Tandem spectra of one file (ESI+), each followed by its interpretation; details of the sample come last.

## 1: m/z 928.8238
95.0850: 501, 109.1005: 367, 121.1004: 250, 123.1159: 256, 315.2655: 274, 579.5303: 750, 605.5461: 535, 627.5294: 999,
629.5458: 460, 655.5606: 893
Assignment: Level 3: TG 56:4 | C59H106O6 | [M+NH4]+. RT 71.2 min.
Peak assignments: 95.0850: C7H11+ | 109.1005: C8H13+ | 121.1004: C9H13+ | 123.1159: C9H15+ | 315.2655: C22H35O+ | 579.5303: C37H71O4+ | 605.5461: C39H73O4+ | 627.5294: C41H71O4+ | 629.5458: C41H73O4+ | 655.5606: C43H75O4+

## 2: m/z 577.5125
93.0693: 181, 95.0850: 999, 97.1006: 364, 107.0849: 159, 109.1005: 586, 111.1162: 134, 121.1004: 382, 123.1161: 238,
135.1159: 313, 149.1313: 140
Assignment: Ion C37H69O4+, likely [M+H-H2O]+ of C37H70O5; structure open. Likely class: Glycerolipids. RT 69.9 min.
Peak assignments: 93.0693: C7H9+ | 95.0850: C7H11+ | 97.1006: C7H13+ | 107.0849: C8H11+ | 109.1005: C8H13+ | 111.1162: C8H15+ | 121.1004: C9H13+ | 123.1161: C9H15+ | 135.1159: C10H15+ | 149.1313: C11H17+

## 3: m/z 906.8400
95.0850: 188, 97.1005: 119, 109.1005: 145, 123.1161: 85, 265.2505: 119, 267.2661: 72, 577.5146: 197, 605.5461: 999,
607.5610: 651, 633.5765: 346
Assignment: Level 3: TG 54:1 | C57H108O6 | [M+NH4]+. RT 72.3 min.
Peak assignments: 95.0850: C7H11+ | 97.1005: C7H13+ | 109.1005: C8H13+ | 123.1161: C9H15+ | 265.2505: C18H33O+ | 267.2661: C18H35O+ | 577.5146: C37H69O4+ | 605.5461: C39H73O4+ | 607.5610: C39H75O4+ | 633.5765: C41H77O4+

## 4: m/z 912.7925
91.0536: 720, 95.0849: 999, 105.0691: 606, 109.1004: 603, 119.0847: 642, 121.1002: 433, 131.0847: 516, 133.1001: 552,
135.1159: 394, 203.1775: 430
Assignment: Ion C58H106NO6+, likely [M+NH4]+ of C58H102O6; structure open. RT 70.4 min.
Peak assignments: 91.0536: C7H7+ | 95.0849: C7H11+ | 105.0691: C8H9+ | 109.1004: C8H13+ | 119.0847: C9H11+ | 121.1002: C9H13+ | 131.0847: C10H11+ | 133.1001: C10H13+ | 135.1159: C10H15+ | 203.1775: C15H23+

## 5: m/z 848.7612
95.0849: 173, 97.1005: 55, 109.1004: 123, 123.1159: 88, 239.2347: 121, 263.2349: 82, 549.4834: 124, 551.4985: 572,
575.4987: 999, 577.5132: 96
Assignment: Level 3: TG 50:2 | C53H98O6 | [M+NH4]+. Sum composition; the individual chains are not resolved. RT 70.0 min.
Peak assignments: 95.0849: C7H11+ | 97.1005: C7H13+ | 109.1004: C8H13+ | 123.1159: C9H15+ | 239.2347: C16H31O+ | 263.2349: C18H31O+ | 549.4834: C35H65O4+ | 551.4985: C35H67O4+ | 575.4987: C37H67O4+ | 577.5132: C37H69O4+

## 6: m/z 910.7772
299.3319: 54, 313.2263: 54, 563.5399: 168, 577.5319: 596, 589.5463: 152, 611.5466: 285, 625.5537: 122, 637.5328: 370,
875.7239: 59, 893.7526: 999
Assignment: Ion formula C58H104NO6+; adduct and structure open. Likely class: Glycerolipids. RT 69.6 min.
Peak assignments: 563.5399: C40H69N+• | 577.5319: C41H69O+ | 625.5537: C42H73O3+ | 637.5328: C39H73O6+ | 893.7526: C58H101O6+ (loss of NH3)

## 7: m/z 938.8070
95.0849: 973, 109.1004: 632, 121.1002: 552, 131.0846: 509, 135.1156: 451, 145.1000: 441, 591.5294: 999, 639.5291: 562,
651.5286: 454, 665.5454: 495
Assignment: Level 3: TG 57:6 | C60H104O6 | [M+NH4]+. RT 70.3 min.
Peak assignments: 95.0849: C7H11+ | 109.1004: C8H13+ | 121.1002: C9H13+ | 131.0846: C10H11+ | 135.1156: C10H15+ | 145.1000: C11H13+ | 591.5294: C38H71O4+ | 639.5291: C42H71O4+ | 651.5286: C43H71O4+ | 665.5454: C44H73O4+

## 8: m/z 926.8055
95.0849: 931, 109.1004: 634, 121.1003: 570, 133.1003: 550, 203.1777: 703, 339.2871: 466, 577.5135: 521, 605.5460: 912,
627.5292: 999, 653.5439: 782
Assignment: Level 3: TG 56:5 | C59H104O6 | [M+NH4]+. RT 72.5 min.
Peak assignments: 95.0849: C7H11+ | 109.1004: C8H13+ | 121.1003: C9H13+ | 133.1003: C10H13+ | 203.1777: C15H23+ | 339.2871: C21H39O3+ | 577.5135: C37H69O4+ | 605.5460: C39H73O4+ | 627.5292: C41H71O4+ | 653.5439: C43H73O4+

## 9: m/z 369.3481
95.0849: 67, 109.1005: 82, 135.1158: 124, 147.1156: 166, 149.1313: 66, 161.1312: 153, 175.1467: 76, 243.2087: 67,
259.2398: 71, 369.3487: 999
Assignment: Ion formula C27H45+; adduct and structure open. Likely class: Steroids and steroid derivatives. RT 72.2 min.
Peak assignments: 95.0849: C7H11+ | 109.1005: C8H13+ | 135.1158: C10H15+ | 147.1156: C11H15+ | 149.1313: C11H17+ | 161.1312: C12H17+ | 175.1467: C13H19+ | 243.2087: C18H27+ | 259.2398: C19H31+ | 369.3487: C27H45+ (precursor)

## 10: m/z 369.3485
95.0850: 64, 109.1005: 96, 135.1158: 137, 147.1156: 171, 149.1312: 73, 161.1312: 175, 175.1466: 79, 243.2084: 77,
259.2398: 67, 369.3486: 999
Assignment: Ion formula C27H45+; adduct and structure open. RT 73.3 min.
Peak assignments: 95.0850: C7H11+ | 109.1005: C8H13+ | 135.1158: C10H15+ | 147.1156: C11H15+ | 149.1312: C11H17+ | 161.1312: C12H17+ | 175.1466: C13H19+ | 243.2084: C18H27+ | 259.2398: C19H31+ | 369.3486: C27H45+ (precursor)

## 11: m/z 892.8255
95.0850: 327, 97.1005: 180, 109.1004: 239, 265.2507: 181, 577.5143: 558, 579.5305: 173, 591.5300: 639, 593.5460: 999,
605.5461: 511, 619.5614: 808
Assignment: triacylglycerol; TG 53:1; C56H106O6; [M+NH4]+. Sum composition; the individual chains are not resolved. RT 71.7 min.
Peak assignments: 95.0850: C7H11+ | 97.1005: C7H13+ | 109.1004: C8H13+ | 265.2507: C18H33O+ | 577.5143: C37H69O4+ | 579.5305: C37H71O4+ | 591.5300: C38H71O4+ | 593.5460: C38H73O4+ | 605.5461: C39H73O4+ | 619.5614: C40H75O4+

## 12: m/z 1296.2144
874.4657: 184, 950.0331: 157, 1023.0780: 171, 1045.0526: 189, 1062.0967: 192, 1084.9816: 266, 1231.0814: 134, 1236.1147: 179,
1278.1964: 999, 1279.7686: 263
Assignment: No confident match or formula. RT 72.6 min.

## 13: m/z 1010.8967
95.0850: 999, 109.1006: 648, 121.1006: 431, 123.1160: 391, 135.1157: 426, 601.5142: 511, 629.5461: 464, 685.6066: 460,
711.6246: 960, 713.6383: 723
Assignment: triacylglycerol; TG 62:5; C65H116O6; [M+NH4]+. RT 72.2 min.
Peak assignments: 95.0850: C7H11+ | 109.1006: C8H13+ | 121.1006: C9H13+ | 123.1160: C9H15+ | 135.1157: C10H15+ | 601.5142: C39H69O4+ | 629.5461: C41H73O4+ | 685.6066: C45H81O4+ | 711.6246: C47H83O4+ | 713.6383: C47H85O4+

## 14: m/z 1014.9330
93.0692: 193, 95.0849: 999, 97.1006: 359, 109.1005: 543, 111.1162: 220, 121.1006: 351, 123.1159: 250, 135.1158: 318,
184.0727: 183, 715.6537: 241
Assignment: Lipid: TG 62:3 (C65H120O6, [M+NH4]+). RT 73.3 min.
Peak assignments: 93.0692: C7H9+ | 95.0849: C7H11+ | 97.1006: C7H13+ | 109.1005: C8H13+ | 111.1162: C8H15+ | 121.1006: C9H13+ | 123.1159: C9H15+ | 135.1158: C10H15+ | 715.6537: C47H87O4+

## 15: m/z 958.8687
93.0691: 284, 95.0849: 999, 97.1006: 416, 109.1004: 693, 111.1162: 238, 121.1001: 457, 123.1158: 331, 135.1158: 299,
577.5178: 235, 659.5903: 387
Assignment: Lipid: TG 58:3 (C61H112O6, [M+NH4]+). RT 72.1 min.
Peak assignments: 93.0691: C7H9+ | 95.0849: C7H11+ | 97.1006: C7H13+ | 109.1004: C8H13+ | 111.1162: C8H15+ | 121.1001: C9H13+ | 123.1158: C9H15+ | 135.1158: C10H15+ | 577.5178: C37H69O4+ | 659.5903: C43H79O4+

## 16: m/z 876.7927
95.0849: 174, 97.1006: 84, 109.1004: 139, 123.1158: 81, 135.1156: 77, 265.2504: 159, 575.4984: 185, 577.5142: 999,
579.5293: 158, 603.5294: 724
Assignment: [M+NH4]+ of TG 52:2, C55H102O6 (rule-based lipid annotation). RT 70.8 min.
Peak assignments: 95.0849: C7H11+ | 97.1006: C7H13+ | 109.1004: C8H13+ | 123.1158: C9H15+ | 135.1156: C10H15+ | 265.2504: C18H33O+ | 575.4984: C37H67O4+ | 577.5142: C37H69O4+ | 579.5293: C37H71O4+ | 603.5294: C39H71O4+

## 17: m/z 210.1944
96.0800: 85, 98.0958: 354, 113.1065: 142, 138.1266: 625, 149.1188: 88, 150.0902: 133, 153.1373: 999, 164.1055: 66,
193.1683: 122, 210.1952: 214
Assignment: Ion C12H24N3+, likely [M+H]+ of C12H23N3; structure open. RT 73.3 min.
Peak assignments: 96.0800: C6H10N+ | 98.0958: C6H12N+ | 113.1065: C6H13N2+ (loss of C6H11N) | 138.1266: C9H16N+ (loss of C3H8N2) | 153.1373: C9H17N2+ (loss of C3H7N) | 193.1683: C12H21N2+ (loss of NH3) | 210.1952: C12H24N3+ (precursor)

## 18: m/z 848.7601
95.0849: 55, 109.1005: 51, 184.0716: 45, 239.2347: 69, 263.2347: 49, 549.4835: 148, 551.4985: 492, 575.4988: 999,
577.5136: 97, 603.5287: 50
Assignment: Level 3: TG 50:2 | C53H98O6 | [M+NH4]+. RT 72.5 min.
Peak assignments: 95.0849: C7H11+ | 109.1005: C8H13+ | 239.2347: C16H31O+ | 263.2347: C18H31O+ | 549.4835: C35H65O4+ | 551.4985: C35H67O4+ | 575.4988: C37H67O4+ | 577.5136: C37H69O4+ | 603.5287: C39H71O4+

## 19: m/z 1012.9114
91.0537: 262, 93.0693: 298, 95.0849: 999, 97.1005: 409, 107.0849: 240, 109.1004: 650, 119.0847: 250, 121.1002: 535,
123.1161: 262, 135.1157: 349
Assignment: Ion formula probably C65H122NO6+. RT 72.7 min.
Peak assignments: 91.0537: C7H7+ | 93.0693: C7H9+ | 95.0849: C7H11+ | 97.1005: C7H13+ | 107.0849: C8H11+ | 109.1004: C8H13+ | 119.0847: C9H11+ | 121.1002: C9H13+ | 123.1161: C9H15+ | 135.1157: C10H15+

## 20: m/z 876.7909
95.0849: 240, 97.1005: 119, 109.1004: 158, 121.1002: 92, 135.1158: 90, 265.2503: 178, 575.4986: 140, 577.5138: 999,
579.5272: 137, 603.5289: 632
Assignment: Lipid: TG 52:2 (C55H102O6, [M+NH4]+). RT 72.8 min.
Peak assignments: 95.0849: C7H11+ | 97.1005: C7H13+ | 109.1004: C8H13+ | 121.1002: C9H13+ | 135.1158: C10H15+ | 265.2503: C18H33O+ | 575.4986: C37H67O4+ | 577.5138: C37H69O4+ | 603.5289: C39H71O4+

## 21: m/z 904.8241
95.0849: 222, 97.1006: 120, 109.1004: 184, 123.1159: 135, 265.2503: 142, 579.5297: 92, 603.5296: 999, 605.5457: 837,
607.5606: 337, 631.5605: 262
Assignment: Level 3: TG 54:2 | C57H106O6 | [M+NH4]+. RT 71.7 min.
Peak assignments: 95.0849: C7H11+ | 97.1006: C7H13+ | 109.1004: C8H13+ | 123.1159: C9H15+ | 265.2503: C18H33O+ | 579.5297: C37H71O4+ | 603.5296: C39H71O4+ | 605.5457: C39H73O4+ | 607.5606: C39H75O4+ | 631.5605: C41H75O4+

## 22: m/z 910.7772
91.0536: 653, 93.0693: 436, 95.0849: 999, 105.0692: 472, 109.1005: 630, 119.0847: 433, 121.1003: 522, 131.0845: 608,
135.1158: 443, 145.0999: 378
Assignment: Ion C58H104NO6+, likely [M+NH4]+ of C58H100O6; structure open. RT 69.6 min.
Peak assignments: 91.0536: C7H7+ | 93.0693: C7H9+ | 95.0849: C7H11+ | 105.0692: C8H9+ | 109.1005: C8H13+ | 119.0847: C9H11+ | 121.1003: C9H13+ | 131.0845: C10H11+ | 135.1158: C10H15+ | 145.0999: C11H13+

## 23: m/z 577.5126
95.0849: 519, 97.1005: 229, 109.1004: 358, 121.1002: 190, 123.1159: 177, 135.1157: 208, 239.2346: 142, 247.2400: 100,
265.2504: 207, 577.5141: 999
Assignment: Ion formula C37H69O4+; adduct and structure open. RT 70.8 min.
Peak assignments: 95.0849: C7H11+ | 97.1005: C7H13+ | 109.1004: C8H13+ | 121.1002: C9H13+ | 123.1159: C9H15+ | 135.1157: C10H15+ | 239.2346: C16H31O+ | 247.2400: C18H31+ | 265.2504: C18H33O+ | 577.5141: C37H69O4+ (precursor)

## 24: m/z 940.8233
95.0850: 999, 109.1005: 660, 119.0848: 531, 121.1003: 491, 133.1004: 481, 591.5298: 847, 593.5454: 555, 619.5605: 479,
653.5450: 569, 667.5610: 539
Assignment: [M+NH4]+ of TG 57:5, C60H106O6 (rule-based lipid annotation). RT 71.0 min.
Peak assignments: 95.0850: C7H11+ | 109.1005: C8H13+ | 119.0848: C9H11+ | 121.1003: C9H13+ | 133.1004: C10H13+ | 591.5298: C38H71O4+ | 593.5454: C38H73O4+ | 619.5605: C40H75O4+ | 653.5450: C43H73O4+ | 667.5610: C44H75O4+

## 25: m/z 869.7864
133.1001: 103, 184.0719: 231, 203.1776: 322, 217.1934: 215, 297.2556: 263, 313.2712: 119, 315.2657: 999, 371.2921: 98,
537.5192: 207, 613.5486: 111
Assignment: Ion C57H105O5+, likely [M+H]+ of C57H104O5; structure open. RT 71.7 min.
Peak assignments: 133.1001: C10H13+ | 184.0719: C9H12O4+• | 203.1776: C15H23+ | 217.1934: C16H25+ | 297.2556: C22H33+ | 313.2712: C19H37O3+ | 315.2657: C22H35O+ | 371.2921: C25H39O2+ | 537.5192: C35H69O3+ | 613.5486: C41H73O3+

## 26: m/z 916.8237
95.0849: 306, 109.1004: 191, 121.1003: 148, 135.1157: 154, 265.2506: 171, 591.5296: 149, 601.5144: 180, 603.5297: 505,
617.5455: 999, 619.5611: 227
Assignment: [M+NH4]+ of TG 55:3, C58H106O6 (rule-based lipid annotation). RT 71.1 min.
Peak assignments: 95.0849: C7H11+ | 109.1004: C8H13+ | 121.1003: C9H13+ | 135.1157: C10H15+ | 265.2506: C18H33O+ | 591.5296: C38H71O4+ | 601.5144: C39H69O4+ | 603.5297: C39H71O4+ | 617.5455: C40H73O4+ | 619.5611: C40H75O4+

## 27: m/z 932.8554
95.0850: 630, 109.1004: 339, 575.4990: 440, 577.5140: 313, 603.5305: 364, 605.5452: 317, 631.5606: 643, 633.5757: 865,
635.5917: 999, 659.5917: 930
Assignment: [M+NH4]+ of TG 56:2, C59H110O6 (rule-based lipid annotation). RT 72.4 min.
Peak assignments: 95.0850: C7H11+ | 109.1004: C8H13+ | 575.4990: C37H67O4+ | 577.5140: C37H69O4+ | 603.5305: C39H71O4+ | 605.5452: C39H73O4+ | 631.5606: C41H75O4+ | 633.5757: C41H77O4+ | 635.5917: C41H79O4+ | 659.5917: C43H79O4+

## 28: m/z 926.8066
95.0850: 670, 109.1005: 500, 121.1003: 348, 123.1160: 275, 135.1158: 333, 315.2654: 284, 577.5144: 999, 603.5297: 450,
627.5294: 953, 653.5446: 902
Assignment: triacylglycerol; TG 56:5; C59H104O6; [M+NH4]+. Only the total of carbons and double bonds is known. RT 70.5 min.
Peak assignments: 95.0850: C7H11+ | 109.1005: C8H13+ | 121.1003: C9H13+ | 123.1160: C9H15+ | 135.1158: C10H15+ | 315.2654: C22H35O+ | 577.5144: C37H69O4+ | 603.5297: C39H71O4+ | 627.5294: C41H71O4+ | 653.5446: C43H73O4+

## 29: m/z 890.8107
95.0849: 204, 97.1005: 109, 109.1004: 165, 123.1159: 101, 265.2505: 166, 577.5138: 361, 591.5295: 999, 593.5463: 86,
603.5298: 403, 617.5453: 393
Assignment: triacylglycerol; TG 53:2; C56H104O6; [M+NH4]+. RT 71.0 min.
Peak assignments: 95.0849: C7H11+ | 97.1005: C7H13+ | 109.1004: C8H13+ | 123.1159: C9H15+ | 265.2505: C18H33O+ | 577.5138: C37H69O4+ | 591.5295: C38H71O4+ | 593.5463: C38H73O4+ | 603.5298: C39H71O4+ | 617.5453: C40H73O4+

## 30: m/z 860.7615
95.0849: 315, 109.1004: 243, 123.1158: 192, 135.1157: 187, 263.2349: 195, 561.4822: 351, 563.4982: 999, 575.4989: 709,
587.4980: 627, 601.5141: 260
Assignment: Level 3: TG 51:3 | C54H98O6 | [M+NH4]+. RT 69.8 min.
Peak assignments: 95.0849: C7H11+ | 109.1004: C8H13+ | 123.1158: C9H15+ | 135.1157: C10H15+ | 263.2349: C18H31O+ | 561.4822: C36H65O4+ | 563.4982: C36H67O4+ | 575.4989: C37H67O4+ | 587.4980: C38H67O4+ | 601.5141: C39H69O4+

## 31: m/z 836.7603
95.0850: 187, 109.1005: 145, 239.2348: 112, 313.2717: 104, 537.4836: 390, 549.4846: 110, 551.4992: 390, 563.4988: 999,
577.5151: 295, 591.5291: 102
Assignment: Lipid: TG 49:1 (C52H98O6, [M+NH4]+). RT 70.4 min.
Peak assignments: 95.0850: C7H11+ | 109.1005: C8H13+ | 239.2348: C16H31O+ | 313.2717: C19H37O3+ | 537.4836: C34H65O4+ | 549.4846: C35H65O4+ | 551.4992: C35H67O4+ | 563.4988: C36H67O4+ | 577.5151: C37H69O4+ | 591.5291: C38H71O4+

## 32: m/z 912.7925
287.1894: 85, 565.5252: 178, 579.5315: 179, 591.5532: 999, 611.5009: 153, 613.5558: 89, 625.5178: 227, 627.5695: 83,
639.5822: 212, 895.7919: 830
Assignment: Ion formula C58H106NO6+; adduct and structure open. RT 70.4 min.
Peak assignments: 579.5315: C37H71O4+ | 611.5009: C40H67O4+ | 625.5178: C41H69O4+ | 627.5695: C42H75O3+ | 895.7919: C58H105NO5+•

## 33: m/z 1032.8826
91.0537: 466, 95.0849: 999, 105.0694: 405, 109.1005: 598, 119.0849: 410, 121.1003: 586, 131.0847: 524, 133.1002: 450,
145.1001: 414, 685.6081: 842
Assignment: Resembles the [M+NH4]+ spectrum of TG 58:8 (m/z 948.8015); the precursor differs by +C6H12. Ion C67H118NO6+, neutral C67H114O6. Likely change: C6H12 more (longer chain). Treat the relationship as a lead only. RT 71.5 min.
Peak assignments: 91.0537: C7H7+ | 95.0849: C7H11+ | 105.0694: C8H9+ | 109.1005: C8H13+ | 119.0849: C9H11+ | 121.1003: C9H13+ | 131.0847: C10H11+ | 133.1002: C10H13+ | 145.1001: C11H13+

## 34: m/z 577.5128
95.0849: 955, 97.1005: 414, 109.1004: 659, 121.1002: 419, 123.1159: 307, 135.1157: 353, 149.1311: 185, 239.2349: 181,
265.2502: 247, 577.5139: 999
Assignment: Ion C37H69O4+, likely [M+H-H2O]+ of C37H70O5; structure open. Likely class: Glycerolipids. RT 71.8 min.
Peak assignments: 95.0849: C7H11+ | 97.1005: C7H13+ | 109.1004: C8H13+ | 121.1002: C9H13+ | 123.1159: C9H15+ | 135.1157: C10H15+ | 149.1311: C11H17+ | 239.2349: C16H31O+ | 265.2502: C18H33O+ | 577.5139: C37H69O4+ (precursor)

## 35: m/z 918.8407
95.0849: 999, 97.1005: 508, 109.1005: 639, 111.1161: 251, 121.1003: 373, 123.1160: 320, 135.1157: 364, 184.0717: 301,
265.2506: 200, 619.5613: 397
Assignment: Level 3: TG 55:2 | C58H108O6 | [M+NH4]+. RT 71.8 min.
Peak assignments: 95.0849: C7H11+ | 97.1005: C7H13+ | 109.1005: C8H13+ | 111.1161: C8H15+ | 121.1003: C9H13+ | 123.1160: C9H15+ | 135.1157: C10H15+ | 265.2506: C18H33O+ | 619.5613: C40H75O4+

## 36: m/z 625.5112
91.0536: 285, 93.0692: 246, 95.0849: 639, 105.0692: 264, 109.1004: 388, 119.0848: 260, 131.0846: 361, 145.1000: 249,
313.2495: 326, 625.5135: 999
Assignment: Ion C41H69O4+, likely [M+H-H2O]+ of C41H70O5; structure open. RT 70.0 min.
Peak assignments: 91.0536: C7H7+ | 93.0692: C7H9+ | 95.0849: C7H11+ | 105.0692: C8H9+ | 109.1004: C8H13+ | 119.0848: C9H11+ | 131.0846: C10H11+ | 145.1000: C11H13+ | 313.2495: C22H33O+ | 625.5135: C41H69O4+ (precursor)

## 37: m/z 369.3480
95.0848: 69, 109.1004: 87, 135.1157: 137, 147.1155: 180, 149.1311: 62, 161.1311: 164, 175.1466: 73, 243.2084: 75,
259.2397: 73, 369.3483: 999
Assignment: Ion formula C27H45+; adduct and structure open. Likely class: Steroids and steroid derivatives. RT 71.3 min.
Peak assignments: 95.0848: C7H11+ | 109.1004: C8H13+ | 135.1157: C10H15+ | 147.1155: C11H15+ | 149.1311: C11H17+ | 161.1311: C12H17+ | 175.1466: C13H19+ | 243.2084: C18H27+ | 259.2397: C19H31+ | 369.3483: C27H45+ (precursor)

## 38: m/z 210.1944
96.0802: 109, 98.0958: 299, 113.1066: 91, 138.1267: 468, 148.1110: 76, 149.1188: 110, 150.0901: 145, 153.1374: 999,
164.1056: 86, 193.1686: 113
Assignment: Ion C12H24N3+, likely [M+H]+ of C12H23N3; structure open. RT 72.3 min.
Peak assignments: 96.0802: C6H10N+ | 98.0958: C6H12N+ | 113.1066: C6H13N2+ (loss of C6H11N) | 138.1267: C9H16N+ (loss of C3H8N2) | 149.1188: C10H15N+• | 153.1374: C9H17N2+ (loss of C3H7N) | 193.1686: C12H21N2+ (loss of NH3)

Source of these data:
Organism: Mus musculus
Material: lung
Strain: C57BL/6J
Method: LC-MS/MS lipidomics, HSS T3 column, Velos Orbitrap, positive mode
Study: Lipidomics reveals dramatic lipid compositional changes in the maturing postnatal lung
